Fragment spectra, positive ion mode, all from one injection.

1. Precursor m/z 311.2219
107.086,75 = C8H11+
123.081,42 = C8H11O+
125.096,100 = C8H13O+
127.112,72 = C8H15O+
155.107,52 = C9H15O2+
169.122,44 = C10H17O2+
175.148,44 = C13H19+
189.128,41
193.159,72 = C13H21O+
211.170,51 = C13H23O2+
ID: Composition C18H31O4+; not identified further. Retention 215 s.

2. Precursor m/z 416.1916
81.070,5 = C6H9+
89.060,18 = C4H9O2+
99.044,14 = C5H7O2+
105.034,7 = C7H5O+
145.050,4 = C6H9O4+
149.060,100 = C9H9O2+
150.063,10
189.076,5 = C8H13O5+
193.087,8 = C11H13O3+
233.102,8 = C10H17O6+
ID: C19H30NO9+; most likely C19H26O9 as [M+NH4]+. No structure assigned. Likely class: Benzene and substituted derivatives. Retention 226 s.
Structure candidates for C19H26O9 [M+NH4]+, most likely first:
  O=C(CCC(=O)OCCOCCOC(=O)c1ccccc1)OCCOCCO (in silico) 21%
  none of these 79%

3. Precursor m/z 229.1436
81.070,25 = C6H9+
105.070,17 = C8H9+
119.086,17 = C9H11+
123.117,22 = C9H15+
147.117,100 = C11H15+ (loss of CH6O4)
157.101,16 = C12H13+ (loss of H8O4)
165.128,42 = C11H17O+ (loss of CH2O2 + H2O)
175.112,18 = C12H15O+ (loss of 3 H2O)
211.133,14
229.144,84 = precursor
ID: Tentative: FA 12:2;O2 (C12H20O4, [M+H]+). Retention 219 s.

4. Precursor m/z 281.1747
127.112,100 = C8H15O+
155.107,54 = C9H15O2+
165.055,50 = C9H9O3+
191.107,81 = C12H15O2+ (loss of C4H10O2)
205.086,68
219.102,98 = C13H15O3+ (loss of C3H10O)
223.097,58 = C12H15O4+ (loss of C4H10)
237.112,68 = C13H17O4+ (loss of C3H8)
247.097,84
265.107,90
ID: Composition C16H25O4+; not identified further. Retention 214 s.

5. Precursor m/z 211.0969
105.034,62 = C7H5O+
106.037,5
149.060,100 = C9H9O2+ (loss of C2H6O2)
150.063,10
ID: C11H15O4+; most likely C11H14O4 as [M+H]+. No structure assigned. Likely class: Benzene and substituted derivatives. Retention 199 s.
Structure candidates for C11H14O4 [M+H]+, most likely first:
  2-(2-Hydroxyethoxy)ethyl benzoate, O=C(OCCOCCO)c1ccccc1 60%
  none of these 40%

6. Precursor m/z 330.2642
71.086,79 = C5H11+
81.070,39 = C6H9+
83.086,35 = C6H11+
97.101,74 = C7H13+
99.081,76 = C6H11O+
125.096,100 = C8H13O+
140.144,42
149.060,45 = C9H9O2+
171.102,39 = C9H15O3+
189.113,75 = C9H17O4+
ID: Composition C18H36NO4+; not identified further. Retention 201 s.

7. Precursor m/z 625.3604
126.092,17 = C7H12NO+
167.086,36 = C13H11+
180.102,100 = C10H14NO2+
301.155,42 = C17H21N2O3+
343.166,35 = C19H23N2O4+
344.173,95 = C19H24N2O4+•
345.176,23
468.249,55 = C26H34N3O5+
469.252,21
593.335,16 = C33H45N4O6+ (loss of CH4O)
ID: C34H49N4O7+; most likely C34H48N4O7 as [M+H]+. No structure assigned. Likely class: Tetrapyrroles and derivatives. Retention 203 s.

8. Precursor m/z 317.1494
95.086,14 = C7H11+
194.118,21 = C11H16NO2+
201.055,100 = C12H9O3+
229.134,95 = C14H17N2O+ (loss of C3H4O3)
230.137,16
257.129,44 = C15H17N2O2+ (loss of C2H4O2)
271.144,47 = C16H19N2O2+ (loss of CH2O2)
289.155,57 = C16H21N2O3+ (loss of CO)
299.139,37 = C17H19N2O3+ (loss of H2O)
317.150,16 = precursor
ID: C17H21N2O4+; most likely C17H20N2O4 as [M+H]+. No structure assigned. Retention 226 s.

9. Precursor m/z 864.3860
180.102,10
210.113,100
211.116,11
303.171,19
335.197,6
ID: Not annotated. Retention 201 s.

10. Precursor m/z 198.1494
71.049,13 = C4H7O+
81.070,5 = C6H9+
85.029,27 = C4H5O2+
86.060,64 = C4H8NO+
95.086,12 = C7H11+
98.060,10 = C5H8NO+
106.992,5
125.003,5
152.053,5
198.149,100 = precursor
ID: Composition C11H20NO2+; not identified further. Retention 212 s.

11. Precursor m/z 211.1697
71.049,23 = C4H7O+
81.070,24 = C6H9+
99.044,80 = C5H7O2+
105.034,45
107.086,26 = C8H11+
119.086,30
133.102,44 = C10H13+ (loss of C3H10O2)
135.117,100 = C10H15+ (loss of C3H8O2)
149.060,72
175.148,48 = C13H19+ (loss of 2 H2O)
ID: C13H23O2+; most likely C13H22O2 as [M+H]+. No structure assigned. Retention 220 s.

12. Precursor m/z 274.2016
81.070,20 = C6H9+
93.070,21 = C7H9+
95.086,24 = C7H11+
99.044,100 = C5H7O2+
107.086,22 = C8H11+
119.086,20 = C9H11+
133.102,35 = C10H13+
135.117,40 = C10H15+
175.149,32 = C13H19+ (loss of CH9NO4)
239.165,20 = C14H23O3+ (loss of H2O + NH3)
ID: Composition C14H28NO4+; not identified further. Retention 221 s.

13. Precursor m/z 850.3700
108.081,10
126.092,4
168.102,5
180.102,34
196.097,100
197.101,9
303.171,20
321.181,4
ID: Not annotated. Retention 197 s.

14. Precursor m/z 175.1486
69.070,8 = C5H9+
81.070,17 = C6H9+ (loss of C7H10)
95.086,12 = C7H11+ (loss of C6H8)
105.070,18 = C8H9+ (loss of C5H10)
107.086,8 = C8H11+ (loss of C5H8)
119.086,60 = C9H11+ (loss of C4H8)
133.102,73 = C10H13+ (loss of C3H6)
134.105,7
147.117,13 = C11H15+ (loss of C2H4)
175.148,100 = precursor
ID: Composition C13H19+; not identified further. Retention 220 s.
Structure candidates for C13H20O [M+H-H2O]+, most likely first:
  2,5,5-trimethyl-1,3,6,7-tetrahydronaphthalen-2-ol, CC1(O)CC=C2C(=CCCC2(C)C)C1 12%
  CC1=CC2=CC(O)CC(C)(C)C2CC1 (in silico) 3%
  none of these 85%

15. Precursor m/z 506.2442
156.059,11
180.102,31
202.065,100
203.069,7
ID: No confident match or formula. Retention 200 s.

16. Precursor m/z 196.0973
89.060,16 = C4H9O2+
99.044,26 = C5H7O2+ (loss of C5H7NO)
108.081,100 = C7H10N+ (loss of C3H4O3)
126.092,16 = C7H12NO+ (loss of C3H2O2)
133.102,15
136.076,52 = C8H10NO+ (loss of C2H4O2)
150.092,46 = C9H12NO+ (loss of CH2O2)
168.102,18 = C9H14NO2+ (loss of CO)
178.087,25 = C10H12NO2+ (loss of H2O)
196.097,36 = precursor
ID: Composition C10H14NO3+; not identified further. Possibly an in-source product of scan 13. Retention 199 s.

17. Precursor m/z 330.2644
67.055,50 = C5H7+
81.070,65 = C6H9+
95.086,71 = C7H11+
109.101,75 = C8H13+
149.060,69 = C9H9O2+
149.133,41 = C11H17+
155.107,59 = C9H15O2+
173.118,64 = C9H17O3+
277.216,100 = C18H29O2+ (loss of 2 H2O + NH3)
295.227,69 = C18H31O3+ (loss of H2O + NH3)
ID: Composition C18H36NO4+; not identified further. Retention 232 s.

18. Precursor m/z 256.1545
105.034,46 = C7H5O+
163.075,100 = C10H11O2+ (loss of C3H11NO2)
164.079,12
167.086,22 = C13H11+ (loss of H11NO4)
ID: Composition C13H22NO4+; not identified further. Likely class: Benzene and substituted derivatives. Retention 229 s.

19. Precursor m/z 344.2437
81.070,28 = C6H9+
99.044,32 = C5H7O2+
107.086,29 = C8H11+
109.101,50 = C8H13+
127.112,36 = C8H15O+
149.060,100 = C9H9O2+
162.113,47 = C7H16NO3+
227.164,69 = C13H23O3+
291.196,48 = C18H27O3+ (loss of 2 H2O + NH3)
309.206,41 = C18H29O4+ (loss of H2O + NH3)
ID: Composition C18H34NO5+; not identified further. Retention 232 s.

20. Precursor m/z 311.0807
92.049,17 = C6H6N+
108.044,35 = C6H6NO+
155.069,5
156.012,64 = C6H6NO2S+
156.077,73 = C6H10N3O2+
157.015,4
157.080,5
218.023,12 = C6H8N3O4S+ (loss of C6H7N)
245.103,18 = C12H13N4O2+ (loss of H2O2S)
311.081,100 = precursor
ID: Neutral formula C12H14N4O4S ([M+H]+); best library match Sulfadimethoxine, SMILES COc1nc(NS(=O)(=O)c2ccc(N)cc2)cc(OC)n1. Could also be Sulfadoxine (COc1ncnc(NS(=O)(=O)c2ccc(N)cc2)c1OC). Belongs to Benzenoids / Benzene and substituted derivatives. Retention 203 s.

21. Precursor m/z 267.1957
71.049,23 = C4H7O+
95.086,45 = C7H11+
111.081,23 = C7H11O+
121.101,38 = C9H13+
123.081,26 = C8H11O+
127.112,100 = C8H15O+
139.112,68 = C9H15O+
155.107,80 = C9H15O2+
163.112,27 = C11H15O+
181.123,26 = C11H17O2+ (loss of C5H10O)
ID: Composition C16H27O3+; not identified further. Retention 222 s.

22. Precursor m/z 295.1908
95.086,16 = C7H11+
107.086,11 = C8H11+
121.101,20 = C9H13+
125.060,27 = C7H9O2+
127.112,19 = C8H15O+
163.112,16 = C11H15O+
181.123,13 = C11H17O2+
191.107,16 = C12H15O2+
209.118,100 = C12H17O3+ (loss of C5H10O)
210.121,13
ID: Composition C17H27O4+; not identified further. Retention 216 s.

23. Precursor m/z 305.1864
122.097,4 = C8H12N+
126.092,8 = C7H12NO+
180.102,100 = C10H14NO2+
181.106,12
182.118,13 = C10H16NO2+
ID: Level 4: C17H25N2O3+. Retention 227 s.

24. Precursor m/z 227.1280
81.070,14 = C6H9+
93.070,20 = C7H9+
95.086,30 = C7H11+
107.086,22 = C8H11+
121.101,17 = C9H13+
135.117,64 = C10H15+ (loss of C2H4O4)
145.102,34 = C11H13+ (loss of CH6O4)
163.112,100 = C11H15O+ (loss of CH2O2 + H2O)
181.123,17 = C11H17O2+ (loss of CH2O2)
227.128,90 = precursor
ID: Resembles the [M+H]+ spectrum of Dihydroactinidiolide (CC1(C)CCCC2(C)OC(=O)C=C12, m/z 181.1223); the precursor differs by +CH2O2. So [M+H]+ of C12H18O4. The scaffold is a hypothesis. Retention 213 s.

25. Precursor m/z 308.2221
81.070,2 = C6H9+
95.086,2 = C7H11+
99.044,2 = C5H7O2+
123.081,2 = C8H11O+
125.096,2 = C8H13O+
262.216,2 = C17H28NO+ (loss of CH2O2)
290.212,24 = C18H28NO2+ (loss of H2O)
291.196,2 = C18H27O3+ (loss of NH3)
291.215,6
308.222,100 = precursor
ID: Composition C18H30NO3+; not identified further. Retention 210 s.

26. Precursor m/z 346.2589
107.086,34 = C8H11+
109.101,27 = C8H13+
127.112,46 = C8H15O+
155.107,33 = C9H15O2+
175.148,34 = C13H19+
193.159,72
211.170,100 = C13H23O2+
275.201,42 = C18H27O2+ (loss of H9NO3)
293.211,50 = C18H29O3+ (loss of 2 H2O + NH3)
311.222,99 = C18H31O4+ (loss of H2O + NH3)
ID: C18H36NO5+; most likely C18H32O5 as [M+NH4]+. No structure assigned. Retention 212 s.

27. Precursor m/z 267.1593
93.070,17 = C7H9+
95.086,14 = C7H11+
99.044,22 = C5H7O2+
107.086,14 = C8H11+
121.101,13 = C9H13+
123.081,15 = C8H11O+
125.060,14 = C7H9O2+
165.091,38 = C10H13O2+
183.102,100 = C10H15O3+ (loss of C5H8O)
191.107,16 = C12H15O2+ (loss of C3H8O2)
ID: Composition C15H23O4+; not identified further. Retention 215 s.

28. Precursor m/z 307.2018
122.097,35 = C8H12N+
126.092,8 = C7H12NO+
164.107,11 = C10H14NO+
182.118,100 = C10H16NO2+
183.121,12
247.181,19 = C15H23N2O+ (loss of C2H4O2)
307.202,10 = precursor
ID: Tentative composition C17H27N2O3+. Retention 219 s.

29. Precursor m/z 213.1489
67.055,61 = C5H7+
81.070,100 = C6H9+
83.086,34 = C6H11+
93.070,62 = C7H9+
95.086,39 = C7H11+
107.086,33 = C8H11+
133.102,28 = C10H13+ (loss of C2H8O3)
135.117,28 = C10H15+ (loss of C2H6O3)
149.133,44 = C11H17+ (loss of CH2O2 + H2O)
156.175,25
ID: Composition C12H21O3+; not identified further. Retention 231 s.

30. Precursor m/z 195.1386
67.055,61 = C5H7+
79.054,32 = C6H7+
81.070,100 = C6H9+
91.054,27 = C7H7+
93.070,60 = C7H9+
95.086,36 = C7H11+
107.086,37 = C8H11+ (loss of C4H8O2)
133.102,36 = C10H13+ (loss of C2H6O2)
135.117,41 = C10H15+ (loss of C2H4O2)
149.133,26 = C11H17+ (loss of CH2O2)
ID: Composition C12H19O2+; not identified further. Retention 231 s.

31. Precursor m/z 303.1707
55.055,9 = C4H7+
83.086,14 = C6H11+
108.081,15 = C7H10N+
126.092,29 = C7H12NO+
136.076,11 = C8H10NO+
150.092,44 = C9H12NO+
178.087,22 = C10H12NO2+
180.102,100 = C10H14NO2+
275.176,10 = C16H23N2O2+ (loss of CO)
303.171,5 = precursor
ID: Composition C17H23N2O3+; not identified further. Retention 198 s.

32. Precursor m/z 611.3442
83.086,15 = C6H11+
126.092,20 = C7H12NO+
180.102,57 = C10H14NO2+
285.160,15 = C17H21N2O2+
290.142,16 = C19H18N2O+•
301.155,36 = C17H21N2O3+
343.165,32 = C19H23N2O4+
344.173,100 = C19H24N2O4+•
345.177,21
468.250,44 = C26H34N3O5+
ID: C33H47N4O7+; most likely C33H46N4O7 as [M+H]+. No structure assigned. Likely class: Tetrapyrroles and derivatives. Retention 197 s.

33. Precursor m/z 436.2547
83.086,25 = C6H11+
125.096,20 = C8H13O+
130.065,21
144.045,100
175.097,16 = C8H15O4+
213.113,28 = C11H17O4+
227.128,34 = C12H19O4+
231.123,26 = C11H19O5+
245.139,28 = C12H21O5+
401.217,18 = C20H33O8+ (loss of H2O + NH3)
ID: Composition C20H38NO9+; not identified further. Likely class: Glycerolipids. Retention 229 s.

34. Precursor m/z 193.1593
81.070,6 = C6H9+
93.070,18 = C7H9+
105.070,6 = C8H9+ (loss of C5H12O)
107.086,24 = C8H11+ (loss of C5H10O)
119.086,19 = C9H11+ (loss of C4H10O)
133.102,35 = C10H13+ (loss of C3H8O)
135.117,100 = C10H15+ (loss of C3H6O)
136.121,11
175.148,39 = C13H19+ (loss of H2O)
193.159,16 = precursor
ID: Composition C13H21O+; not identified further. Retention 220 s.

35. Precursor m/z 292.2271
107.086,5 = C8H11+
108.081,12 = C7H10N+
125.096,4 = C8H13O+
127.112,4 = C8H15O+
150.092,6 = C9H12NO+
168.102,38 = C9H14NO2+
193.159,4 = C13H21O+ (loss of C5H9NO)
274.217,17 = C18H28NO+ (loss of H2O)
275.220,4
292.227,100 = precursor
ID: Composition C18H30NO2+; not identified further. Retention 212 s.

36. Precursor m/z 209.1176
79.054,29 = C6H7+
81.070,25 = C6H9+
93.070,53 = C7H9+
95.086,56 = C7H11+
105.034,49 = C7H5O+
107.086,45 = C8H11+
135.117,62 = C10H15+ (loss of C2H2O3)
145.102,45 = C11H13+ (loss of CH2O2 + H2O)
149.060,100 = C9H9O2+ (loss of C3H8O)
163.112,55 = C11H15O+ (loss of CH2O2)
ID: Composition C12H17O3+; not identified further. Retention 212 s.

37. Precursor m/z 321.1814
83.086,18 = C6H11+
108.081,59 = C7H10N+
126.092,43 = C7H12NO+
136.076,15 = C8H10NO+
150.092,81 = C9H12NO+
168.102,100 = C9H14NO2+
178.087,49 = C10H12NO2+
196.097,29 = C10H14NO3+
275.176,33 = C16H23N2O2+ (loss of CH2O2)
303.170,27 = C17H23N2O3+ (loss of H2O)
ID: C17H25N2O4+; most likely C17H24N2O4 as [M+H]+. No structure assigned. Retention 207 s.

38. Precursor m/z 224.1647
71.049,9 = C4H7O+
97.101,12 = C7H13+
107.086,25 = C8H11+
125.096,48 = C8H13O+ (loss of C5H9NO)
134.097,100 = C9H12N+ (loss of C4H10O2)
135.100,10
143.107,79 = C8H15O2+ (loss of C5H7N)
146.097,10 = C10H12N+ (loss of C3H10O2)
188.144,17 = C13H18N+ (loss of 2 H2O)
206.154,26 = C13H20NO+ (loss of H2O)
ID: Composition C13H22NO2+; not identified further. Retention 230 s.

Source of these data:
Sample origin: Homo sapiens
Instrument: Q Exactive
Study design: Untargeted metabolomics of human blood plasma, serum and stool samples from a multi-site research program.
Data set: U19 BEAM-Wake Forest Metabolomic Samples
